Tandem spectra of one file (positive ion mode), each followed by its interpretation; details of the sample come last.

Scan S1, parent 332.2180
86.0949, 14.5 C5H12N+
87.0994, 2.4
98.0952, 2.4
101.0696, 7.8 C4H9N2O+
110.0696, 4.2 C5H8N3+
124.1113, 4.2 C8H14N+
126.1262, 3.6
141.1007, 3.2
142.1207, 15.5 C8H16NO+
143.1177, 10.5 C7H15N2O+
152.1049, 2.1
158.0853, 2.1
169.1321, 3.1
187.1434, 100.0 C9H19N2O2+
188.1451, 8.2
231.1723, 4.2
260.1151, 2.8
312.1118, 2.2
Annotation?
C15H30N3O5+; most likely C15H29N3O5 as [M+H]+. No structure assigned. Estimated probability 0.97. Observed at 99 s.
Chance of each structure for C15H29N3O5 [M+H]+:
- Thr-Ile-Val, CCC(C)C(NC(=O)C(N)C(C)O)C(=O)NC(C(=O)O)C(C)C: 0.13
- Thr-Leu-Val, CC(C)CC(NC(=O)C(N)C(C)O)C(=O)NC(C(=O)O)C(C)C: 0.09
- other: 0.78

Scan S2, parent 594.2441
132.1010, 10.0 C6H14NO2+
138.0538, 100.0 C7H8NO2+
155.0808, 25.3 C7H11N2O2+
202.0527, 48.0 C8H12NO3S+
219.0798, 59.1
245.0776, 12.5
247.1285, 10.8 C10H19N2O5+
256.1297, 10.1
277.0856, 16.4
284.1234, 16.1 C12H18N3O5+
348.1234, 18.5
358.1603, 9.4
376.1718, 9.6
392.1120, 11.3 C14H22N3O8S+
399.1506, 15.4
463.1496, 24.9
530.2471, 14.3
594.2446, 9.3 precursor
What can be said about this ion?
C23H40N5O11S+; most likely C23H39N5O11S as [M+H]+. No structure assigned. Estimated probability 0.93. Observed at 98 s.

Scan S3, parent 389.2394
86.0949, 20.6 C5H12N+
120.0641, 31.5 C4H10NO3+
129.1008, 95.8 C6H13N2O+
130.0478, 5.7
130.1023, 13.3
143.1169, 34.4 C7H15N2O+
156.0735, 5.6
157.0971, 34.6 C7H13N2O2+
171.1121, 100.0 C8H15N2O2+
172.1141, 7.1
187.1064, 5.4 C8H15N2O3+
201.1236, 15.4 C9H17N2O3+
219.1337, 30.2 C9H19N2O4+
220.1381, 5.4
225.1556, 8.2 C7H21N4O4+
229.1562, 19.5
258.1444, 23.7 C11H20N3O4+
270.1829, 14.0
Best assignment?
C17H33N4O6+; most likely C17H32N4O6 as [M+H]+. No structure assigned. Class: Polypeptides. Estimated probability 0.99. Observed at 94 s.
Chance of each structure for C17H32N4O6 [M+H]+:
- CC(C)CC(N)C(=O)NCC(=O)NC(C(=O)NC(C(=O)O)C(C)O)C(C)C (in silico): 0.07
- CCC(C)C(N)C(=O)NCC(=O)NC(C(=O)NC(C(=O)O)C(C)O)C(C)C (in silico): 0.06
- other: 0.87

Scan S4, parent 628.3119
84.0794, 2.3
104.0512, 15.9 C4H10NS+
129.1009, 10.1 C6H13N2O+
130.0847, 4.0 C6H12NO2+
147.1116, 17.9 C6H15N2O2+
169.0966, 2.7
226.1552, 16.0
227.1415, 2.3
227.1557, 2.6
238.1186, 6.6
244.1651, 100.0 C11H22N3O3+
245.1685, 12.3
286.1211, 2.3
314.1165, 37.2
315.1208, 6.3
315.2028, 9.8
385.1545, 4.3 C16H25N4O5S+
628.3120, 63.3 precursor
What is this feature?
C27H46N7O8S+; most likely C27H45N7O8S as [M+H]+. No structure assigned. Class: Polypeptides. Estimated probability 0.96. Observed at 96 s.
Chance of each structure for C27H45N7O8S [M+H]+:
- CSCCC(NC(=O)C(C)NC(=O)C1CCC(=O)N1)C(=O)NC(C)C(=O)N1CCCC1C(=O)NC(CCCCN)C(=O)O (in silico): 0.20
- other: 0.80

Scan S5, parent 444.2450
84.0430, 4.2 C4H6NO+
86.0948, 3.3
102.0520, 2.9
129.1000, 3.5
130.0476, 20.8
147.0747, 36.4 C5H11N2O3+
157.1317, 3.9
166.0522, 22.7
172.0838, 3.3
173.1270, 36.7 C8H17N2O2+
174.1312, 3.8
199.1074, 25.2 C9H15N2O3+
227.1023, 18.0 C10H15N2O4+
231.0966, 3.5
241.0827, 3.7
244.1286, 100.0 C10H18N3O4+
245.1152, 13.8
263.1058, 63.0
Annotation?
C19H34N5O7+; most likely C19H33N5O7 as [M+H]+. No structure assigned. Estimated probability 0.94. Observed at 87 s.

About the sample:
Organism: Staphylococcus aureus
Acquired on: impact
Strain: D592
Medium: CA-MHB
Time: 2.25 h
Method: positive polarity, MS2
Study: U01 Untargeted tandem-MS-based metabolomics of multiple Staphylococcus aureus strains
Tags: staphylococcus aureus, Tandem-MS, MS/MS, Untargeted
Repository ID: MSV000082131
